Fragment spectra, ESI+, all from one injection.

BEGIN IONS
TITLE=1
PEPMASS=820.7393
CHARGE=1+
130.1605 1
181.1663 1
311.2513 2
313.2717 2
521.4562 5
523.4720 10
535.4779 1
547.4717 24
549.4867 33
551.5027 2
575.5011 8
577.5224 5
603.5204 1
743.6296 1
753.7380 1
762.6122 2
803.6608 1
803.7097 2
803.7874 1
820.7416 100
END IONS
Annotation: [M+NH4]+ of TG 48:2, C51H94O6 (rule-based lipid annotation). Sum composition; the individual chains are not resolved. tR 10.1 min.
Assigned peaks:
  313.2717: C19H37O3+
  521.4562: C33H61O4+
  523.4720: C33H63O4+
  547.4717: C35H63O4+
  549.4867: C35H65O4+
  551.5027: C35H67O4+
  575.5011: C37H67O4+
  803.7097: C51H95O6+
  820.7416: C51H98NO6+ (precursor)

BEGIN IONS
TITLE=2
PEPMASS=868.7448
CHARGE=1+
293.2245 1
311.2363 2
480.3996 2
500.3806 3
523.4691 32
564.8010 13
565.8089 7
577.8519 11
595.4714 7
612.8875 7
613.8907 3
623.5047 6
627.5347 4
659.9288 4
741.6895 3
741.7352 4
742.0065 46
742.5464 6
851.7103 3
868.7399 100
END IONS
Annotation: [M+NH4]+ of TG 52:6, C55H94O6 (rule-based lipid annotation). tR 10.0 min.
Assigned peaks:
  311.2363: C22H31O+
  523.4691: C33H63O4+
  595.4714: C39H63O4+
  623.5047: C41H67O4+
  627.5347: C41H71O4+
  741.6895: C53H89O+
  851.7103: C55H95O6+
  868.7399: C55H98NO6+ (precursor)

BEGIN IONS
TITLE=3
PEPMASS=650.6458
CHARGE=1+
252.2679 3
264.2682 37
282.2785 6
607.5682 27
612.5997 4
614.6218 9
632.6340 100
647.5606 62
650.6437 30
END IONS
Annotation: Lipid: Cer 18:1;O2/24:0 (C42H83NO3, [M+H]+). tR 8.9 min.
Assigned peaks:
  264.2682: C18H34N+
  282.2785: C18H36NO+
  614.6218: C42H80NO+
  632.6340: C42H82NO2+
  650.6437: C42H84NO3+ (precursor)

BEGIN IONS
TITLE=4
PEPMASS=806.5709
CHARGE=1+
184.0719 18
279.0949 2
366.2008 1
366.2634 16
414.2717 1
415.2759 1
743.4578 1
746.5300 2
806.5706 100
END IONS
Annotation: phosphatidylcholine; PC 38:6; C46H80NO8P; [M+H]+. Only the total of carbons and double bonds is known. tR 8.8 min.
Assigned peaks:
  184.0719: C5H15NO4P+
  366.2634: C21H36NO4+
  806.5706: C46H81NO8P+ (precursor)

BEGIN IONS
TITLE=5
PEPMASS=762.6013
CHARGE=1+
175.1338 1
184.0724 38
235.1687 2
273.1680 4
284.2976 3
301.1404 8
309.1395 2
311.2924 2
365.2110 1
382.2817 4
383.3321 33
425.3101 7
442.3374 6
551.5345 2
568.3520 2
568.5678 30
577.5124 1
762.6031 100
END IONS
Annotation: [M+H]+ of PC 34:0, C42H84NO8P (rule-based lipid annotation). tR 8.6 min.
Assigned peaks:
  184.0724: C5H15NO4P+
  235.1687: C15H23O2+
  273.1680: C14H25O5+
  301.1404: C11H26O7P+
  311.2924: C20H39O2+
  383.3321: C27H43O+
  568.5678: C36H74NO3+
  762.6031: C42H85NO8P+ (precursor)

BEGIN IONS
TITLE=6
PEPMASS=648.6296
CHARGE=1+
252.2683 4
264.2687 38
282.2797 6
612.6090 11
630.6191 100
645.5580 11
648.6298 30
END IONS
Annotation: Cer 18:1;O2/24:1, C42H81NO3, [M+H]+; ceramide by its class-specific fragments. Double-bond positions are not determined. tR 8.4 min.
Assigned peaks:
  264.2687: C18H34N+
  282.2797: C18H36NO+
  612.6090: C42H78NO+
  630.6191: C42H80NO2+
  648.6298: C42H82NO3+ (precursor)

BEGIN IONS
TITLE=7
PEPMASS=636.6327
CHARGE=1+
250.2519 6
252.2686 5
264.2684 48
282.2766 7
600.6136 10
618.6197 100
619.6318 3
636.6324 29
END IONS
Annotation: Head-group and chain ions give ceramide: Cer 18:1;O2/23:0, C41H81NO3, [M+H]+. Double-bond positions are not determined. tR 8.7 min.
Assigned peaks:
  250.2519: C17H32N+
  252.2686: C17H34N+
  264.2684: C18H34N+
  618.6197: C41H80NO2+
  636.6324: C41H82NO3+ (precursor)

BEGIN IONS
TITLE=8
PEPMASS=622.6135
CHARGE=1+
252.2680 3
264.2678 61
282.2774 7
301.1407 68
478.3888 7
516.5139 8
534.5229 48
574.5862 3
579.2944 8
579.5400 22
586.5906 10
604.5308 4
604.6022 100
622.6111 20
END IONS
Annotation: Level 3: Cer 18:1;O2/22:0 | C40H79NO3 | [M+H]+. tR 8.5 min.
Assigned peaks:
  264.2678: C18H34N+
  282.2774: C18H36NO+
  534.5229: C35H68NO2+
  586.5906: C40H76NO+
  604.6022: C40H78NO2+
  622.6111: C40H80NO3+ (precursor)

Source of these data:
Organism or sample type: Mus musculus
This injection: method: QTOF positive mode; time: 1 year old; sex: male; material: retinal tissue
Data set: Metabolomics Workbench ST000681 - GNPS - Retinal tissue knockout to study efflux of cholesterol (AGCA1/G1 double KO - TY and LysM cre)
Tags: Metabolomics Workbench, ST000681, MS analysis
